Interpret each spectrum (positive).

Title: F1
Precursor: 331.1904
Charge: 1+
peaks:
  - [81.0700, 21.1, "C6H9+"]
  - [95.0855, 24.0, "C7H11+"]
  - [107.0855, 23.9, "C8H11+"]
  - [109.1012, 19.2, "C8H13+"]
  - [119.0855, 23.7, "C9H11+"]
  - [121.1010, 18.0]
  - [145.1011, 21.8, "C11H13+"]
  - [285.1848, 18.8, "C19H25O2+ loss of CH2O2"]
  - [313.1798, 41.3, "C20H25O3+ loss of H2O"]
  - [331.1898, 100.0, "precursor"]
Call: The ion is C20H27O4+. It comes off at 9.0 min.

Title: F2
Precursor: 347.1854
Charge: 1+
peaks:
  - [81.0700, 43.0, "C6H9+"]
  - [93.0699, 35.7, "C7H9+"]
  - [95.0854, 44.2, "C7H11+"]
  - [105.0698, 37.4, "C8H9+"]
  - [107.0855, 40.4, "C8H11+"]
  - [109.1011, 43.1, "C8H13+"]
  - [145.1011, 39.0, "C11H13+"]
  - [329.1743, 52.1, "C20H25O4+ loss of H2O"]
  - [329.2118, 41.7]
  - [347.1845, 100.0, "precursor"]
Call: The ion is C20H27O5+. It comes off at 9.0 min.

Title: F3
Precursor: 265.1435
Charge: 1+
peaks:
  - [107.0855, 21.9, "C8H11+"]
  - [119.0854, 19.0, "C9H11+"]
  - [135.0803, 100.0, "C9H11O+"]
  - [137.0960, 19.5, "C9H13O+"]
  - [147.0803, 17.8, "C10H11O+"]
  - [165.0909, 21.1, "C10H13O2+"]
  - [187.1116, 40.6, "C13H15O+ loss of C2H6O3"]
  - [205.1222, 34.0, "C13H17O2+ loss of C2H4O2"]
  - [247.1329, 79.5, "C15H19O3+ loss of H2O"]
  - [265.1434, 22.9, "precursor"]
Call: The ion is C15H21O4+. It comes off at 9.0 min.

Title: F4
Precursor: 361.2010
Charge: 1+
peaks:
  - [81.0700, 10.2, "C6H9+"]
  - [99.0440, 10.5, "C5H7O2+"]
  - [107.0855, 12.1, "C8H11+"]
  - [127.0389, 100.0, "C6H7O3+"]
  - [159.1169, 14.0, "C12H15+"]
  - [269.1534, 19.5, "C18H21O2+ loss of C3H8O3"]
  - [273.1124, 14.6, "C16H17O4+ loss of C5H12O"]
  - [329.1750, 23.4, "C20H25O4+ loss of CH4O"]
  - [343.1893, 10.6, "C21H27O4+ loss of H2O"]
  - [361.1992, 91.2, "precursor"]
Call: The ion is C21H29O5+. It comes off at 9.1 min.

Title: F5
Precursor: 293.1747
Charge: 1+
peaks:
  - [85.0648, 70.5, "C5H9O+"]
  - [107.0854, 63.7, "C8H11+"]
  - [109.1011, 62.7, "C8H13+"]
  - [133.1010, 58.7]
  - [149.0960, 61.2, "C10H13O+"]
  - [159.1167, 62.4, "C12H15+"]
  - [233.1533, 68.5, "C15H21O2+ loss of C2H4O2"]
  - [275.1642, 100.0, "C17H23O3+ loss of H2O"]
  - [275.2001, 67.9]
  - [293.1741, 72.1, "precursor"]
Call: The ion is C17H25O4+. It comes off at 9.1 min.

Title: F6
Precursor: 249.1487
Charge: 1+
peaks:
  - [119.0854, 13.8, "C9H11+"]
  - [137.0596, 16.1, "C8H9O2+"]
  - [147.0803, 21.2, "C10H11O+"]
  - [165.0909, 33.8, "C10H13O2+ loss of C5H8O"]
  - [189.1272, 19.6, "C13H17O+ loss of C2H4O2"]
  - [203.1429, 13.7, "C14H19O+ loss of CH2O2"]
  - [205.1221, 19.1, "C13H17O2+ loss of C2H4O"]
  - [217.1222, 12.9, "C14H17O2+ loss of CH4O"]
  - [231.1379, 40.2, "C15H19O2+ loss of H2O"]
  - [249.1482, 100.0, "precursor"]
Call: The ion is C15H21O3+. It comes off at 9.1 min.

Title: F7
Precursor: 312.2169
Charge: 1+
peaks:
  - [81.0700, 24.2, "C6H9+"]
  - [86.0601, 21.4, "C4H8NO+"]
  - [95.0854, 17.0, "C7H11+"]
  - [114.0549, 9.8, "C5H8NO2+"]
  - [116.0705, 100.0, "C5H10NO2+"]
  - [132.0654, 77.1, "C5H10NO3+"]
  - [266.2112, 10.8, "C16H28NO2+ loss of CH2O2"]
  - [294.2064, 28.3, "C17H28NO3+ loss of H2O"]
  - [295.1902, 7.7, "C17H27O4+ loss of NH3"]
  - [312.2172, 47.0, "precursor"]
Call: The ion is C17H30NO4+. Class: Carboxylic acids and derivatives. It comes off at 9.1 min.

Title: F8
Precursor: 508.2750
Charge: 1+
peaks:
  - [81.0700, 19.0, "C6H9+"]
  - [83.0493, 100.0, "C5H7O+"]
  - [95.0855, 21.5, "C7H11+"]
  - [97.0648, 22.4, "C6H9O+"]
  - [101.0597, 39.4, "C5H9O2+"]
  - [107.0855, 22.6, "C8H11+"]
  - [109.1012, 21.7, "C8H13+"]
  - [121.1012, 19.6]
  - [169.0858, 20.0, "C9H13O3+"]
  - [183.1014, 19.4, "C10H15O3+"]
Call: Ion C23H42NO11+, likely [M+NH4]+ of C23H38O11; structure open. Class: Carboxylic acids and derivatives. It comes off at 9.1 min.

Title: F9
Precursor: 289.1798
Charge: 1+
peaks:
  - [95.0855, 21.9, "C7H11+"]
  - [107.0854, 23.3, "C8H11+"]
  - [109.0647, 84.6, "C7H9O+"]
  - [121.1010, 16.6]
  - [149.0596, 23.7, "C9H9O2+"]
  - [149.0960, 20.0, "C10H13O+"]
  - [211.1480, 22.6, "C16H19+ loss of C2H6O3"]
  - [229.1584, 16.9, "C16H21O+ loss of C2H4O2"]
  - [271.1699, 53.4, "C18H23O2+ loss of H2O"]
  - [289.1804, 100.0, "precursor"]
Call: The ion is C18H25O3+. It comes off at 9.1 min.

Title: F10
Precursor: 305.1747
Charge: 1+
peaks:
  - [95.0855, 28.2, "C7H11+"]
  - [109.0648, 32.6, "C7H9O+"]
  - [109.1011, 45.5, "C8H13+"]
  - [161.0960, 29.0, "C11H13O+"]
  - [219.1378, 44.4, "C14H19O2+ loss of C4H6O2"]
  - [245.1535, 100.0, "C16H21O2+ loss of C2H4O2"]
  - [247.1329, 32.8, "C15H19O3+ loss of C3H6O"]
  - [263.1641, 36.9, "C16H23O3+ loss of C2H2O"]
  - [287.1640, 45.7, "C18H23O3+ loss of H2O"]
  - [305.1743, 81.5, "precursor"]
Call: The ion is C18H25O4+. It comes off at 9.2 min.

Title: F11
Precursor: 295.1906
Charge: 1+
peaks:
  - [133.1010, 13.1]
  - [137.0595, 59.4, "C8H9O2+"]
  - [161.0959, 12.9, "C11H13O+"]
  - [175.1116, 12.0, "C12H15O+"]
  - [179.1064, 19.4, "C11H15O2+"]
  - [193.1221, 18.3, "C12H17O2+"]
  - [221.1171, 77.6, "C13H17O3+ loss of C4H10O"]
  - [239.1275, 45.8, "C13H19O4+ loss of C4H8"]
  - [277.1796, 84.1, "C17H25O3+ loss of H2O"]
  - [295.1902, 100.0, "precursor"]
Call: The ion is C17H27O4+. It comes off at 9.2 min.

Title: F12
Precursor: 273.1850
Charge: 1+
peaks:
  - [145.1011, 24.8, "C11H13+"]
  - [157.1011, 23.2, "C12H13+"]
  - [159.0805, 31.7, "C11H11O+"]
  - [171.1167, 27.1, "C13H15+"]
  - [173.0960, 56.2, "C12H13O+"]
  - [197.1322, 26.4, "C15H17+ loss of C3H8O2"]
  - [199.1115, 35.9, "C14H15O+ loss of C4H10O"]
  - [215.1430, 100.0, "C15H19O+ loss of C3H6O"]
  - [255.1743, 32.0, "C18H23O+ loss of H2O"]
  - [273.1849, 98.9, "precursor"]
Call: The ion is C18H25O2+. It comes off at 9.2 min.

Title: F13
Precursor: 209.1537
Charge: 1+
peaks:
  - [81.0700, 3.5, "C6H9+"]
  - [93.0699, 6.4, "C7H9+"]
  - [99.0440, 16.8, "C5H7O2+"]
  - [107.0855, 3.7, "C8H11+"]
  - [111.0804, 5.0, "C7H11O+ loss of C6H10O"]
  - [133.1011, 7.7]
  - [135.0803, 4.4, "C9H11O+ loss of C4H10O"]
  - [153.0909, 14.3, "C9H13O2+ loss of C4H8"]
  - [193.1222, 5.2, "C12H17O2+ loss of CH4"]
  - [209.1535, 100.0, "precursor"]
Call: The ion is C13H21O2+. It comes off at 9.2 min.

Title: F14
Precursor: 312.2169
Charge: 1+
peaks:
  - [81.0700, 9.9, "C6H9+"]
  - [95.0854, 12.5, "C7H11+"]
  - [114.0549, 8.2, "C5H8NO2+"]
  - [116.0705, 100.0, "C5H10NO2+"]
  - [221.1172, 6.2]
  - [266.2112, 11.8, "C16H28NO2+ loss of CH2O2"]
  - [277.1797, 12.1, "C17H25O3+ loss of H2O + NH3"]
  - [294.2063, 28.0, "C17H28NO3+ loss of H2O"]
  - [295.1901, 16.9, "C17H27O4+ loss of NH3"]
  - [312.2169, 31.5, "precursor"]
Call: The ion is C17H30NO4+. Class: Carboxylic acids and derivatives. It comes off at 9.2 min.

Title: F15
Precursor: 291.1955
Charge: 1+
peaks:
  - [109.1012, 20.9, "C8H13+"]
  - [133.1011, 16.2]
  - [149.0961, 100.0, "C10H13O+"]
  - [175.1117, 41.1, "C12H15O+"]
  - [189.1273, 25.7, "C13H17O+"]
  - [207.1379, 57.3, "C13H19O2+ loss of C5H8O"]
  - [215.1431, 25.2, "C15H19O+ loss of C3H8O2"]
  - [233.1536, 36.0, "C15H21O2+ loss of C3H6O"]
  - [273.1847, 29.2, "C18H25O2+ loss of H2O"]
  - [291.1954, 62.6, "precursor"]
Call: The ion is C18H27O3+. It comes off at 9.2 min.

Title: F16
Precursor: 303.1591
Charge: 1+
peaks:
  - [81.0700, 44.6, "C6H9+"]
  - [95.0854, 44.9, "C7H11+"]
  - [107.0855, 54.5, "C8H11+"]
  - [109.1011, 43.7, "C8H13+"]
  - [119.0854, 42.8, "C9H11+"]
  - [133.1010, 38.7]
  - [145.1011, 40.8, "C11H13+"]
  - [213.1273, 44.2, "C15H17O+ loss of C3H6O3"]
  - [285.1487, 46.2, "C18H21O3+ loss of H2O"]
  - [303.1587, 100.0, "precursor"]
Call: The ion is C18H23O4+. It comes off at 9.2 min.

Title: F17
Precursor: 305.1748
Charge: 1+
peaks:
  - [81.0700, 39.9, "C6H9+"]
  - [95.0855, 47.5, "C7H11+"]
  - [107.0854, 44.0, "C8H11+"]
  - [109.0648, 51.4, "C7H9O+"]
  - [109.1011, 59.8, "C8H13+"]
  - [119.0855, 41.1, "C9H11+"]
  - [145.1012, 47.3, "C11H13+"]
  - [245.1535, 40.9, "C16H21O2+ loss of C2H4O2"]
  - [287.1641, 53.6, "C18H23O3+ loss of H2O"]
  - [305.1741, 100.0, "precursor"]
Call: The ion is C18H25O4+. It comes off at 9.3 min.

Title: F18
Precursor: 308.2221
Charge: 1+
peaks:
  - [95.0855, 9.9, "C7H11+"]
  - [113.0960, 18.2, "C7H13O+"]
  - [149.0961, 85.0, "C10H13O+"]
  - [175.1117, 40.1, "C12H15O+"]
  - [189.1273, 25.1, "C13H17O+"]
  - [207.1379, 81.9, "C13H19O2+"]
  - [215.1431, 27.8, "C15H19O+ loss of C3H11NO2"]
  - [233.1536, 54.7, "C15H21O2+ loss of C3H9NO"]
  - [273.1848, 37.1, "C18H25O2+ loss of H2O + NH3"]
  - [291.1953, 100.0, "C18H27O3+ loss of NH3"]
Call: The ion is C18H30NO3+. It comes off at 9.3 min.

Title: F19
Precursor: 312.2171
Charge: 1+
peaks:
  - [81.0700, 10.9, "C6H9+"]
  - [95.0855, 11.6, "C7H11+"]
  - [114.0549, 15.7, "C5H8NO2+"]
  - [116.0706, 100.0, "C5H10NO2+"]
  - [161.0960, 22.4, "C11H13O+"]
  - [179.0702, 8.0]
  - [221.1172, 34.5]
  - [277.1799, 12.7, "C17H25O3+ loss of H2O + NH3"]
  - [294.2066, 56.4, "C17H28NO3+ loss of H2O"]
  - [312.2186, 14.5, "precursor"]
Call: Ion C17H30NO4+, likely [M+H]+ of C17H29NO4; structure open. Class: Carboxylic acids and derivatives. It comes off at 9.3 min.

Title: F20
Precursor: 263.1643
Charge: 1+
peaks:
  - [81.0700, 30.4, "C6H9+"]
  - [83.0856, 100.0, "C6H11+"]
  - [93.0699, 27.2, "C7H9+"]
  - [107.0855, 54.7, "C8H11+"]
  - [109.0648, 80.1, "C7H9O+"]
  - [137.0596, 32.4, "C8H9O2+"]
  - [139.1116, 25.8, "C9H15O+"]
  - [203.1429, 29.5, "C14H19O+ loss of C2H4O2"]
  - [245.1536, 39.2, "C16H21O2+ loss of H2O"]
  - [263.1635, 71.1, "precursor"]
Call: The ion is C16H23O3+. It comes off at 9.3 min.

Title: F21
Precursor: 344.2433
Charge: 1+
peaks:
  - [81.0701, 14.0, "C6H9+"]
  - [95.0855, 13.9, "C7H11+"]
  - [99.0441, 8.2, "C5H7O2+"]
  - [101.0598, 9.3, "C5H9O2+"]
  - [109.1012, 8.4, "C8H13+"]
  - [147.1167, 8.0, "C11H15+"]
  - [200.0702, 11.2]
  - [210.1488, 100.0, "C12H20NO2+"]
  - [228.1595, 83.3, "C12H22NO3+"]
  - [284.2583, 10.6]
Call: The ion is C18H34NO5+. It comes off at 9.4 min.

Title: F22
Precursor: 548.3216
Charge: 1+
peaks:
  - [80.0496, 26.2, "C5H6N+"]
  - [82.0653, 13.3, "C5H8N+"]
  - [97.0648, 8.8, "C6H9O+"]
  - [140.0704, 23.2, "C7H10NO2+"]
  - [438.2639, 13.7, "C27H36NO4+"]
  - [454.2952, 7.1, "C28H40NO4+ loss of C2H6O4"]
  - [480.2741, 8.6, "C29H38NO5+ loss of CH8O3"]
  - [498.2849, 38.4, "C29H40NO6+ loss of CH6O2"]
  - [516.2950, 100.0, "C29H42NO7+ loss of CH4O"]
  - [548.3249, 23.5, "precursor"]
Call: The ion is C30H46NO8+. It comes off at 9.4 min.

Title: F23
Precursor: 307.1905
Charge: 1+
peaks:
  - [95.0855, 24.0, "C7H11+"]
  - [107.0855, 22.2, "C8H11+"]
  - [109.1011, 26.2, "C8H13+"]
  - [121.1011, 22.3]
  - [191.1428, 45.4, "C13H19O+"]
  - [219.1379, 56.7, "C14H19O2+ loss of C4H8O2"]
  - [233.1534, 31.6, "C15H21O2+ loss of C3H6O2"]
  - [234.1613, 40.8, "C15H22O2+•"]
  - [289.1795, 38.2, "C18H25O3+ loss of H2O"]
  - [307.1901, 100.0, "precursor"]
Call: The ion is C18H27O4+. It comes off at 9.4 min.

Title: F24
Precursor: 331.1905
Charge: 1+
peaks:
  - [81.0700, 22.5, "C6H9+"]
  - [95.0855, 20.5, "C7H11+"]
  - [107.0854, 28.3, "C8H11+"]
  - [109.1012, 20.7, "C8H13+"]
  - [119.0854, 20.5, "C9H11+"]
  - [121.1011, 19.9]
  - [167.0703, 28.8, "C9H11O3+"]
  - [285.1850, 19.0, "C19H25O2+ loss of CH2O2"]
  - [313.1801, 39.1, "C20H25O3+ loss of H2O"]
  - [331.1903, 100.0, "precursor"]
Call: The ion is C20H27O4+. It comes off at 9.4 min.

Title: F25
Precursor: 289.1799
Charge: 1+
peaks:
  - [109.0648, 8.5, "C7H9O+"]
  - [121.1011, 8.8]
  - [149.0597, 100.0, "C9H9O2+"]
  - [149.0959, 10.3, "C10H13O+"]
  - [173.0961, 8.5, "C12H13O+"]
  - [189.1272, 13.2, "C13H17O+"]
  - [191.1066, 9.5, "C12H15O2+ loss of C6H10O"]
  - [229.1587, 11.2, "C16H21O+ loss of C2H4O2"]
  - [271.1691, 29.2, "C18H23O2+ loss of H2O"]
  - [289.1797, 48.3, "precursor"]
Call: The ion is C18H25O3+. It comes off at 9.4 min.

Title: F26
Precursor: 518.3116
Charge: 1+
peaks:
  - [80.0496, 40.9, "C5H6N+"]
  - [82.0652, 27.4, "C5H8N+"]
  - [97.0648, 45.0, "C6H9O+"]
  - [140.0705, 32.5, "C7H10NO2+"]
  - [194.1174, 9.8, "C11H16NO2+"]
  - [254.1384, 9.5, "C13H20NO4+"]
  - [422.2688, 10.8, "C27H36NO3+ loss of C2H8O4"]
  - [440.2794, 25.1, "C27H38NO4+ loss of C2H6O3"]
  - [500.3005, 69.2, "C29H42NO6+ loss of H2O"]
  - [518.3109, 100.0, "precursor"]
Call: The ion is C29H44NO7+. It comes off at 9.5 min.

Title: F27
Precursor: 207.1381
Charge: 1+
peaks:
  - [85.0648, 51.2, "C5H9O+"]
  - [95.0491, 18.3, "C6H7O+"]
  - [107.0855, 56.5, "C8H11+"]
  - [111.0803, 8.7, "C7H11O+ loss of C6H8O"]
  - [121.1011, 12.7]
  - [131.0854, 12.8, "C10H11+ loss of C3H8O2"]
  - [147.1167, 19.4, "C11H15+ loss of C2H4O2"]
  - [149.0960, 100.0, "C10H13O+ loss of C3H6O"]
  - [189.1272, 11.2, "C13H17O+ loss of H2O"]
  - [207.1378, 16.9, "precursor"]
Call: The ion is C13H19O2+. It comes off at 9.5 min.

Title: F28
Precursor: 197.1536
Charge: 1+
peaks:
  - [81.0700, 6.7, "C6H9+"]
  - [93.0699, 1.4]
  - [95.0855, 62.2, "C7H11+"]
  - [99.0804, 13.0, "C6H11O+ loss of C6H10O"]
  - [109.1012, 2.2]
  - [123.0804, 83.1]
  - [141.0909, 100.0, "C8H13O2+ loss of C4H8"]
  - [151.1481, 3.0]
  - [179.1067, 1.4]
  - [197.1532, 14.3, "precursor"]
Call: The ion is C12H21O2+. It comes off at 9.5 min.

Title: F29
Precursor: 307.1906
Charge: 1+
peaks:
  - [81.0700, 33.3, "C6H9+"]
  - [95.0855, 36.7, "C7H11+"]
  - [99.0440, 39.8, "C5H7O2+"]
  - [107.0855, 33.9, "C8H11+"]
  - [109.1012, 37.7, "C8H13+"]
  - [191.1429, 52.8, "C13H19O+"]
  - [219.1379, 100.0, "C14H19O2+ loss of C4H8O2"]
  - [234.1615, 36.9, "C15H22O2+•"]
  - [289.1795, 61.2, "C18H25O3+ loss of H2O"]
  - [307.1901, 98.8, "precursor"]
Call: The ion is C18H27O4+. It comes off at 9.5 min.

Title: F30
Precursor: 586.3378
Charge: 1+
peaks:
  - [80.0497, 6.6, "C5H6N+"]
  - [97.0648, 28.0, "C6H9O+"]
  - [172.0759, 5.6, "C11H10NO+"]
  - [190.0862, 16.6, "C11H12NO2+"]
  - [192.1018, 73.0, "C11H14NO2+"]
  - [208.0968, 17.4, "C11H14NO3+"]
  - [327.1952, 6.1, "C21H27O3+"]
  - [550.3153, 9.7, "C33H44NO6+ loss of 2 H2O"]
  - [568.3265, 69.5, "C33H46NO7+ loss of H2O"]
  - [586.3366, 100.0, "precursor"]
Call: Tentative composition C33H48NO8+. It comes off at 9.5 min.

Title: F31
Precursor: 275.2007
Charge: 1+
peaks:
  - [95.0855, 45.0, "C7H11+"]
  - [109.1011, 40.2, "C8H13+"]
  - [119.0854, 44.1, "C9H11+"]
  - [133.1010, 37.0]
  - [145.1011, 42.6, "C11H13+"]
  - [147.1167, 39.6, "C11H15+"]
  - [159.1168, 48.3, "C12H15+"]
  - [173.1324, 60.8, "C13H17+"]
  - [257.1898, 59.3, "C18H25O+ loss of H2O"]
  - [275.2005, 100.0, "precursor"]
Call: The ion is C18H27O2+. It comes off at 9.5 min.

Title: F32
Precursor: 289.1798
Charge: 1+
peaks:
  - [83.0492, 3.2]
  - [137.0959, 27.8, "C9H13O+"]
  - [149.0960, 3.5]
  - [151.0752, 5.9, "C9H11O2+"]
  - [175.0751, 94.7, "C11H11O2+"]
  - [179.1064, 3.2]
  - [205.0862, 2.9]
  - [205.1221, 11.7, "C13H17O2+ loss of C5H8O"]
  - [231.1378, 100.0, "C15H19O2+ loss of C3H6O"]
  - [289.1795, 23.9, "precursor"]
Call: The ion is C18H25O3+. It comes off at 9.5 min.

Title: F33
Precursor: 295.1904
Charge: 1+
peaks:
  - [85.0285, 70.4, "C4H5O2+"]
  - [101.0233, 30.7, "C4H5O3+"]
  - [133.1011, 18.0]
  - [139.1116, 22.1, "C9H15O+"]
  - [175.1116, 31.4, "C12H15O+"]
  - [193.1221, 28.9, "C12H17O2+"]
  - [221.1171, 100.0, "C13H17O3+ loss of C4H10O"]
  - [239.1276, 23.4, "C13H19O4+ loss of C4H8"]
  - [263.1638, 20.7, "C16H23O3+ loss of CH4O"]
  - [295.1917, 26.7, "precursor"]
Call: Ion C17H27O4+, likely [M+H]+ of C17H26O4; structure open. It comes off at 9.6 min.

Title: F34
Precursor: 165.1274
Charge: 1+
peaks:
  - [95.0491, 49.4, "C6H7O+ loss of C5H10"]
  - [95.0855, 15.3, "C7H11+ loss of C4H6O"]
  - [105.0699, 12.3, "C8H9+ loss of C3H8O"]
  - [107.0855, 42.9, "C8H11+ loss of C3H6O"]
  - [109.0648, 17.7, "C7H9O+ loss of C4H8"]
  - [119.0855, 7.6, "C9H11+ loss of C2H6O"]
  - [121.1011, 7.6]
  - [123.1167, 6.7, "C9H15+ loss of C2H2O"]
  - [147.1167, 24.9, "C11H15+ loss of H2O"]
  - [165.1273, 100.0, "precursor"]
Call: The ion is C11H17O+. May be an in-source fragment. It comes off at 9.7 min.

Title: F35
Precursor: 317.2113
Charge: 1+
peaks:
  - [93.0699, 23.9, "C7H9+"]
  - [95.0855, 27.8, "C7H11+"]
  - [107.0855, 28.7, "C8H11+"]
  - [109.1011, 29.8, "C8H13+"]
  - [135.0803, 30.8, "C9H11O+"]
  - [153.0909, 28.4, "C9H13O2+"]
  - [187.1116, 28.3, "C13H15O+"]
  - [271.2054, 44.3, "C19H27O+ loss of CH2O2"]
  - [299.2003, 47.0, "C20H27O2+ loss of H2O"]
  - [317.2110, 100.0, "precursor"]
Call: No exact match. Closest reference: Isonerylgeraniol-18-oic acid, CC(C)=CCCC(=CCCC(C)=CCCC(C)=CCO)C(=O)O ([M+H-H2O]+ 303.2319), shifted by +13.9793 (+O -H2). That gives C20H29O3+. The scaffold is a hypothesis. It comes off at 9.7 min.

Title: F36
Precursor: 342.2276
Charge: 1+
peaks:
  - [81.0699, 5.2, "C6H9+"]
  - [128.0704, 14.3, "C6H10NO2+"]
  - [130.0861, 100.0, "C6H12NO2+"]
  - [149.1323, 5.2, "C11H17+"]
  - [177.1271, 4.4, "C12H17O+"]
  - [264.1954, 5.3, "C16H26NO2+ loss of C2H6O3"]
  - [282.2061, 30.8, "C16H28NO3+ loss of C2H4O2"]
  - [306.2061, 4.6, "C18H28NO3+ loss of 2 H2O"]
  - [324.2167, 5.1, "C18H30NO4+ loss of H2O"]
  - [342.2272, 29.2, "precursor"]
Call: The ion is C18H32NO5+. Class: Carboxylic acids and derivatives. It comes off at 9.7 min.

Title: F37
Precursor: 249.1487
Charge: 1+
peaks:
  - [85.0649, 29.4, "C5H9O+"]
  - [113.0232, 8.8, "C5H5O3+"]
  - [121.1011, 17.3]
  - [135.0803, 6.8, "C9H11O+"]
  - [149.0597, 7.1, "C9H9O2+"]
  - [175.0753, 9.0, "C11H11O2+ loss of C4H10O"]
  - [179.0702, 43.7, "C10H11O3+ loss of C5H10"]
  - [213.1272, 7.4, "C15H17O+ loss of 2 H2O"]
  - [231.1380, 100.0, "C15H19O2+ loss of H2O"]
  - [249.1485, 77.4, "precursor"]
Call: Ion C15H21O3+, likely [M+H]+ of C15H20O3; structure open. It comes off at 9.8 min.

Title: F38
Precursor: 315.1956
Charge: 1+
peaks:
  - [93.0700, 34.8, "C7H9+"]
  - [95.0855, 24.2, "C7H11+"]
  - [107.0856, 24.5, "C8H11+"]
  - [121.1012, 69.7]
  - [149.0962, 42.1, "C10H13O+"]
  - [167.1067, 100.0, "C10H15O2+"]
  - [175.0754, 49.6, "C11H11O2+"]
  - [233.1537, 80.7, "C15H21O2+ loss of C5H6O"]
  - [297.1854, 43.8, "C20H25O2+ loss of H2O"]
  - [315.1958, 79.2, "precursor"]
Call: The ion is C20H27O3+. It comes off at 9.8 min.

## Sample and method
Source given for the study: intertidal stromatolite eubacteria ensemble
Mass spectrometer: Q Exactive
Sample: setting: stromatolite barrage pool; site: S7; material: pool water (dissolved organic matter); method: C18 reverse phase, positive ESI, Q Exactive
Study: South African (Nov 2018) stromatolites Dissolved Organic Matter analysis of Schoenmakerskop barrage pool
